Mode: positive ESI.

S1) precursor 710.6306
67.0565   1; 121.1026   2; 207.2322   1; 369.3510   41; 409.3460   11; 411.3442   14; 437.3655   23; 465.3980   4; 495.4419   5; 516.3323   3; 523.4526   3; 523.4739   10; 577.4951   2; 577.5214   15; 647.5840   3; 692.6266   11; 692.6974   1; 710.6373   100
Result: The ion is best explained as C43H84NO6+. tR 555 s.
Fragment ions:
- 710.6373 C43H84NO6+ (precursor)
- 523.4739 C33H63O4+
- 495.4419 C31H59O4+
- 411.3442 C25H47O4+
- 369.3510 C27H45+

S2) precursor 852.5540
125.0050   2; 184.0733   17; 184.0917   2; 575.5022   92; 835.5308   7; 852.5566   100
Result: PI 34:2, C43H79O13P, [M+NH4]+; phosphatidylinositol by its class-specific fragments. tR 318 s.
Fragment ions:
- 852.5566 C43H83NO13P+ (precursor)
- 835.5308 C43H80O13P+ loss of NH3
- 575.5022 C37H67O4+

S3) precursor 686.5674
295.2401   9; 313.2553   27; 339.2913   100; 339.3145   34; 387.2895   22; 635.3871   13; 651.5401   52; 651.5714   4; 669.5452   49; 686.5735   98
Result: The ion is C43H76NO5+. Likely class: Glycerolipids. tR 472 s.
Fragment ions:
- 686.5735 C43H76NO5+ (precursor)
- 669.5452 C43H73O5+ loss of NH3
- 387.2895 C25H39O3+
- 339.2913 C21H39O3+
- 295.2401 C22H31+

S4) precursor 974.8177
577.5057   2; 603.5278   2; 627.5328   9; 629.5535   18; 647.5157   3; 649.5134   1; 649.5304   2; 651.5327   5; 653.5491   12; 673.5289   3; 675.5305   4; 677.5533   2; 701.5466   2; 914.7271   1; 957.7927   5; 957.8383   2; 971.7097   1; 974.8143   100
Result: The ion is C63H108NO6+. Likely class: Glycerolipids. tR 621 s.
Fragment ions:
- 974.8143 C63H108NO6+ (precursor)
- 957.7927 C63H105O6+ loss of NH3
- 701.5466 C47H73O4+
- 677.5533 C45H73O4+
- 675.5305 C45H71O4+
- 673.5289 C41H71NO6+•
- 653.5491 C43H73O4+
- 651.5327 C43H71O4+
- 647.5157 C39H69NO6+•
- 627.5328 C41H71O4+
- 577.5057 C36H67NO4+•

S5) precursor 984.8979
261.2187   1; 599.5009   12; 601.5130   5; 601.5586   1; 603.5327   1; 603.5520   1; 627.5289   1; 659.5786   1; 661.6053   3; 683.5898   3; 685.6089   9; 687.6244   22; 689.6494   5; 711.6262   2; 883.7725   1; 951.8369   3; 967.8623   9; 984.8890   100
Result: The ion is C63H118NO6+. tR 669 s.
Fragment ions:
- 984.8890 C63H118NO6+ (precursor)
- 883.7725 C57H103O6+
- 711.6262 C47H83O4+
- 687.6244 C45H83O4+
- 685.6089 C45H81O4+
- 603.5520 C36H75O6+
- 599.5009 C39H67O4+

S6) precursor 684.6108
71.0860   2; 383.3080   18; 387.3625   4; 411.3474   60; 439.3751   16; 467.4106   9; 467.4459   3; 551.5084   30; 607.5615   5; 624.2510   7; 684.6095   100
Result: The ion is C41H82NO6+. tR 550 s.
Fragment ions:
- 684.6095 C41H82NO6+ (precursor)
- 551.5084 C38H65NO+•
- 467.4459 C30H59O3+
- 467.4106 C29H55O4+
- 411.3474 C25H47O4+

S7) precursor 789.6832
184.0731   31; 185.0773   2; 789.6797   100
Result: [M+H]+ of SM 40:0;O2, C45H93N2O6P. tR 475 s.
Fragment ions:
- 789.6797 C45H94N2O6P+ (precursor)
- 184.0731 C5H15NO4P+

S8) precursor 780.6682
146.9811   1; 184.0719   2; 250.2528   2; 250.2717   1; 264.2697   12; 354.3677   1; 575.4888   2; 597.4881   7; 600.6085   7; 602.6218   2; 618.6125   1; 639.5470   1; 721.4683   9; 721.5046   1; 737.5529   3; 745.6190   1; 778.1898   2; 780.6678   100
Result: C47H90NO7+; most likely C47H91NO8 as [M+H-H2O]+. No structure assigned. tR 490 s.
Fragment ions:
- 780.6678 C47H90NO7+ (precursor)
- 618.6125 C45H78+•
- 602.6218 C41H80NO+
- 600.6085 C41H78NO+
- 575.4888 C33H67O7+
- 264.2697 C18H34N+
- 250.2528 C17H32N+
- 184.0719 C9H12O4+•

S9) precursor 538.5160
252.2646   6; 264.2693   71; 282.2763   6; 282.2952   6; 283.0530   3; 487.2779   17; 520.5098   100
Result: C34H68NO3+; most likely C34H67NO3 as [M+H]+. No structure assigned. Likely class: Sphingolipids. tR 354 s.
Fragment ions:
- 520.5098 C34H66NO2+ loss of H2O
- 264.2693 C18H34N+

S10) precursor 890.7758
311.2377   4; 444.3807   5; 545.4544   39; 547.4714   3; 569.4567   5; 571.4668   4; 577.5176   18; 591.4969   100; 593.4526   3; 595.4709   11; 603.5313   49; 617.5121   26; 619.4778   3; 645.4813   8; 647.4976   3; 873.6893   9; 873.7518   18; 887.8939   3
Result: C55H104NO7+; most likely C55H100O7 as [M+NH4]+. No structure assigned. tR 576 s.
Fragment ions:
- 873.7518 C55H101O7+ loss of NH3
- 617.5121 C39H69O5+
- 603.5313 C39H71O4+
- 591.4969 C37H67O5+
- 577.5176 C37H69O4+
- 545.4544 C35H61O4+

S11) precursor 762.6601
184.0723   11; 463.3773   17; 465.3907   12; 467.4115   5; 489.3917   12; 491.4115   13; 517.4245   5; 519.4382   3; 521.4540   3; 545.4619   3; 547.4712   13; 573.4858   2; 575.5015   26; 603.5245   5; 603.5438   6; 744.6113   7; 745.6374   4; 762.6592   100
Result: The ion is best explained as C47H88NO6+. tR 562 s.
Fragment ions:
- 762.6592 C47H88NO6+ (precursor)
- 745.6374 C47H85O6+ loss of NH3
- 603.5245 C38H69NO4+•
- 575.5015 C37H67O4+
- 573.4858 C37H65O4+
- 547.4712 C35H63O4+
- 521.4540 C33H61O4+
- 519.4382 C33H59O4+
- 517.4245 C33H57O4+
- 491.4115 C31H55O4+
- 489.3917 C31H53O4+
- 467.4115 C29H55O4+
- 463.3773 C29H51O4+
- 184.0723 C9H12O4+•

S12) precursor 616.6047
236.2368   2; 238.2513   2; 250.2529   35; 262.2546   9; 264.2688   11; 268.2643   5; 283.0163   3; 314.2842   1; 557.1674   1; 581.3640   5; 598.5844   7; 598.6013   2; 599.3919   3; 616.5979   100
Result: [M+H-H2O]+ of Cer 41:2;O2, C41H79NO3 (rule-based lipid annotation). Sum composition; the individual chains are not resolved. tR 497 s.
Fragment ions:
- 616.5979 C41H78NO2+ (precursor)
- 268.2643 C17H34NO+
- 264.2688 C18H34N+
- 262.2546 C18H32N+
- 250.2529 C17H32N+
- 236.2368 C16H30N+

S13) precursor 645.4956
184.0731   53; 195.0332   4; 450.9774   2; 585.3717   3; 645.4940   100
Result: sphingomyelin; SM 30:2;O2; C35H69N2O6P; [M+H]+. Only the total of carbons and double bonds is known. tR 224 s.
Fragment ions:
- 645.4940 C35H70N2O6P+ (precursor)
- 184.0731 C5H15NO4P+

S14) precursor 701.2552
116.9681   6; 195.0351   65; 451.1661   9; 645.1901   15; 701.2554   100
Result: Formula C42H35F3N4OS ([M+H]+), rings plus double bonds: 26. No structure assigned. tR 54 s.
Fragment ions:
- 701.2554 C42H36F3N4OS+ (precursor)
- 645.1901 C38H28F3N4OS+ loss of C4H8

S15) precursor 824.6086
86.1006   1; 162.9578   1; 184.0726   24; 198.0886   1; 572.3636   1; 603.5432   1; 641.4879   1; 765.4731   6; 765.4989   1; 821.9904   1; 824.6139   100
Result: C47H87NO8P+; most likely C47H86NO8P as [M+H]+. No structure assigned. Likely class: Glycerophospholipids. tR 410 s.
Fragment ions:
- 824.6139 C47H87NO8P+ (precursor)
- 184.0726 C5H15NO4P+

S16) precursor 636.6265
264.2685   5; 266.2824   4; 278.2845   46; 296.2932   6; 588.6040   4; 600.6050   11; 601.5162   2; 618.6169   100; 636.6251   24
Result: C41H82NO3+; most likely C41H81NO3 as [M+H]+. No structure assigned. Likely class: Sphingolipids. tR 515 s.
Fragment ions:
- 636.6251 C41H82NO3+ (precursor)
- 618.6169 C41H80NO2+ loss of H2O
- 600.6050 C41H78NO+ loss of 2 H2O
- 588.6040 C40H78NO+ loss of CH4O2
- 296.2932 C19H38NO+
- 278.2845 C19H36N+
- 264.2685 C18H34N+

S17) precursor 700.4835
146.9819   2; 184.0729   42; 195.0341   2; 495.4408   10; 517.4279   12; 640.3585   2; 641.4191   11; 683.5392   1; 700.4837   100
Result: The ion is C36H72NNaO8P+. Likely class: Glycerophospholipids. tR 314 s.
Fragment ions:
- 700.4837 C36H72NNaO8P+ (precursor)
- 641.4191 C33H63NaO8P+ loss of C3H9N
- 517.4279 C33H57O4+
- 146.9819 C2H5NaO4P+

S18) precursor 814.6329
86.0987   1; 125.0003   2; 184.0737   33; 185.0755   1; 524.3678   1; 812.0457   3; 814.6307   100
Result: phosphatidylcholine; PC 38:2; C46H88NO8P; [M+H]+. Only the total of carbons and double bonds is known. tR 440 s.
Fragment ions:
- 814.6307 C46H89NO8P+ (precursor)
- 184.0737 C5H15NO4P+
- 125.0003 C2H6O4P+

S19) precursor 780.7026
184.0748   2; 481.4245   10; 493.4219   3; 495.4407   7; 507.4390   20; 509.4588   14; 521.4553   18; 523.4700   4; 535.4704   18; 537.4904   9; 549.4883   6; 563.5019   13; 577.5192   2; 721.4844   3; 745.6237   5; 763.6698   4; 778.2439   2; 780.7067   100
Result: The ion is C48H94NO6+. Likely class: Glycerolipids. tR 597 s.
Fragment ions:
- 780.7067 C48H94NO6+ (precursor)
- 577.5192 C37H69O4+
- 563.5019 C36H67O4+
- 549.4883 C35H65O4+
- 537.4904 C34H65O4+
- 535.4704 C34H63O4+
- 523.4700 C33H63O4+
- 521.4553 C33H61O4+
- 509.4588 C32H61O4+
- 507.4390 C32H59O4+
- 495.4407 C31H59O4+
- 481.4245 C30H57O4+
- 184.0748 C12H10NO+

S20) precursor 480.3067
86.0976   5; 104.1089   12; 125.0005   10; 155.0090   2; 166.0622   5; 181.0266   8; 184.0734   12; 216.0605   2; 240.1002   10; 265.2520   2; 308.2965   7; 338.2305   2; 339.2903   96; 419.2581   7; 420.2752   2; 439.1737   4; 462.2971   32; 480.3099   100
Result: The ion is C23H47NO7P+. Likely class: Glycerophospholipids. tR 114 s.
Fragment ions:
- 480.3099 C23H47NO7P+ (precursor)
- 462.2971 C23H45NO6P+ loss of H2O
- 419.2581 C21H40O6P+ loss of C2H7NO
- 339.2903 C21H39O3+
- 308.2965 C20H38NO+
- 240.1002 C8H19NO5P+
- 184.0734 C5H15NO4P+
- 181.0266 C5H10O5P+
- 166.0622 C5H13NO3P+
- 125.0005 C2H6O4P+

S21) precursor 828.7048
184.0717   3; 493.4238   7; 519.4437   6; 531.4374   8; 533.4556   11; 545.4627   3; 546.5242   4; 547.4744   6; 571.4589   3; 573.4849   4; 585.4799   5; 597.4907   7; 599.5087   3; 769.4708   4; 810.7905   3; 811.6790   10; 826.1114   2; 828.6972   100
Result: The ion is best explained as C52H94NO6+. tR 575 s.
Fragment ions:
- 811.6790 C52H91O6+ loss of NH3
- 597.4907 C39H65O4+
- 573.4849 C37H65O4+
- 571.4589 C36H61NO4+•
- 547.4744 C35H63O4+
- 546.5242 C36H68NO2+
- 533.4556 C34H61O4+
- 531.4374 C34H59O4+
- 519.4437 C33H59O4+
- 493.4238 C31H57O4+

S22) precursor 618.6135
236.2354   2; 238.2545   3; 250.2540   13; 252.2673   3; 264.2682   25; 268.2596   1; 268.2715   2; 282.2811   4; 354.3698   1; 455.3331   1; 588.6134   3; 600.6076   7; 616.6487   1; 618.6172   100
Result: C41H80NO2+; most likely C41H81NO3 as [M+H-H2O]+. No structure assigned. Likely class: Sphingolipids. tR 524 s.
Fragment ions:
- 618.6172 C41H80NO2+ (precursor)
- 600.6076 C41H78NO+ loss of H2O
- 264.2682 C18H34N+
- 252.2673 C17H34N+
- 250.2540 C17H32N+

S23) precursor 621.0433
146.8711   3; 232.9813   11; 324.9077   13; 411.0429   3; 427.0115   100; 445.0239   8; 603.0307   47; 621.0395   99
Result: Formula C21H24BrF3O13 ([M+H]+), rings plus double bonds: 8. No structure assigned. tR 711 s.
Fragment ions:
- 621.0395 C21H25BrF3O13+ (precursor)
- 603.0307 C21H23BrF3O12+ loss of H2O
- 427.0115 C14H10F3O12+

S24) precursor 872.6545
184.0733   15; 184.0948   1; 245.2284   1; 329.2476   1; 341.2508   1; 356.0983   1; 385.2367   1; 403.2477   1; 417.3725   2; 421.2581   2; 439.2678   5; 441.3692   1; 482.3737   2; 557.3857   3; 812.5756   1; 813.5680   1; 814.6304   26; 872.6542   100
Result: Level 3: PC O-44:8 | C52H90NO7P | [M+H]+. Only the total of carbons and double bonds is known. tR 438 s.
Fragment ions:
- 872.6542 C52H91NO7P+ (precursor)
- 482.3737 C28H53NO3P+
- 417.3725 C28H49O2+
- 329.2476 C22H33O2+
- 184.0733 C5H15NO4P+

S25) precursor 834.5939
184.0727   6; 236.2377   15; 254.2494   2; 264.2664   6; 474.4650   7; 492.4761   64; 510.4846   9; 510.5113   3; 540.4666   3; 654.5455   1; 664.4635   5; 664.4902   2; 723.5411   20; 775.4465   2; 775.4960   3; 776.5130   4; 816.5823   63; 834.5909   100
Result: C44H84NO13+; most likely C44H83NO13 as [M+H]+. No structure assigned. Likely class: Sphingolipids. tR 313 s.
Fragment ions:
- 834.5909 C44H84NO13+ (precursor)
- 816.5823 C44H82NO12+ loss of H2O
- 776.5130 C40H74NO13+ loss of C4H10
- 723.5411 C42H75O9+
- 664.4635 C34H66NO11+
- 492.4761 C32H62NO2+
- 474.4650 C32H60NO+
- 236.2377 C16H30N+

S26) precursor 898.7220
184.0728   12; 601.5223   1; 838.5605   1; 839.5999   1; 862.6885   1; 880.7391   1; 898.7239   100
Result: Level 3: PC 44:2 | C52H100NO8P | [M+H]+. Only the total of carbons and double bonds is known. tR 539 s.
Fragment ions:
- 898.7239 C52H101NO8P+ (precursor)
- 601.5223 C39H69O4+
- 184.0728 C5H15NO4P+

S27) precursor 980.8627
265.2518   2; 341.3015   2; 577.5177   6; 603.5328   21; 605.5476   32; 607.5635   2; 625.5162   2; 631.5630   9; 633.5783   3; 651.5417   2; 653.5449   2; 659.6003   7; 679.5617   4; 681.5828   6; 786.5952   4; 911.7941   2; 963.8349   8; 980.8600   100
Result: The ion is C63H114NO6+. Likely class: Glycerolipids. tR 649 s.
Fragment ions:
- 980.8600 C63H114NO6+ (precursor)
- 963.8349 C63H111O6+ loss of NH3
- 681.5828 C45H77O4+
- 679.5617 C45H75O4+
- 633.5783 C41H77O4+
- 631.5630 C41H75O4+
- 625.5162 C41H69O4+
- 607.5635 C39H75O4+
- 605.5476 C39H73O4+
- 603.5328 C39H71O4+
- 577.5177 C37H69O4+
- 265.2518 C18H33O+

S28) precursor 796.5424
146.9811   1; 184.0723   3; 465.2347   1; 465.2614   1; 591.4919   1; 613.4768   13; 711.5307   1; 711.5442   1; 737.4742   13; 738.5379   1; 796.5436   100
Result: [M+Na]+ of PC 34:2;O, C42H80NO9P. tR 330 s.
Fragment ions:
- 796.5436 C42H80NNaO9P+ (precursor)
- 738.5379 C40H78NNaO7P+ loss of C2H2O2
- 737.4742 C39H71NaO9P+ loss of C3H9N
- 591.4919 C37H68O3P+
- 146.9811 C2H5NaO4P+

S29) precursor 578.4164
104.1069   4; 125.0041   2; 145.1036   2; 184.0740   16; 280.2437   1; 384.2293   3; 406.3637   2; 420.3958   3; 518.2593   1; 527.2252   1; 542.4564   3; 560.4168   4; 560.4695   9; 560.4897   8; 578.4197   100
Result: LPC 22:1, C30H60NO7P, [M+H]+; lysophosphatidylcholine by its class-specific fragments. The chain is known only by its carbons and double bonds. tR 203 s.
Fragment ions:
- 578.4197 C30H61NO7P+ (precursor)
- 184.0740 C5H15NO4P+
- 104.1069 C5H14NO+

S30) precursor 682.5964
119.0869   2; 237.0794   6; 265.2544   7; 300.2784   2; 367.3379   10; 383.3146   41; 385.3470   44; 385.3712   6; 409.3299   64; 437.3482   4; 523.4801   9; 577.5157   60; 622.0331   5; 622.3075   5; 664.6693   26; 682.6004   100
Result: Best ion formula, uncertain: C41H80NO6+. tR 532 s.
Fragment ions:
- 682.6004 C41H80NO6+ (precursor)
- 577.5157 C37H69O4+
- 409.3299 C25H45O4+
- 383.3146 C23H43O4+
- 367.3379 C27H43+
- 265.2544 C18H33O+

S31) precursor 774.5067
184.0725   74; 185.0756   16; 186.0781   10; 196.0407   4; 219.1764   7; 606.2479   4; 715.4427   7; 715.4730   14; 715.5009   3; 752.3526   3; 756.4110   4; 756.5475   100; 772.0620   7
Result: [M+H]+ of PC 36:8, C44H72NO8P (rule-based lipid annotation). tR 275 s.
Fragment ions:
- 715.4730 C42H68O7P+ loss of C2H5NO
- 184.0725 C5H15NO4P+

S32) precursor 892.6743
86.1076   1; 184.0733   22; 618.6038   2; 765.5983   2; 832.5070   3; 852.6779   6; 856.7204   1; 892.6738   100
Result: Level 3: PC 44:5 | C52H94NO8P | [M+H]+. Only the total of carbons and double bonds is known. tR 478 s.
Fragment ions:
- 892.6738 C52H95NO8P+ (precursor)
- 184.0733 C5H15NO4P+

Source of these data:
Sample origin: Homo sapiens
Study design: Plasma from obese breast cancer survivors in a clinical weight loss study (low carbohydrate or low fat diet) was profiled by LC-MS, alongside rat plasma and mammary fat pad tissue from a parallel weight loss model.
Method: QTOF positive mode
Material: plasma
Title: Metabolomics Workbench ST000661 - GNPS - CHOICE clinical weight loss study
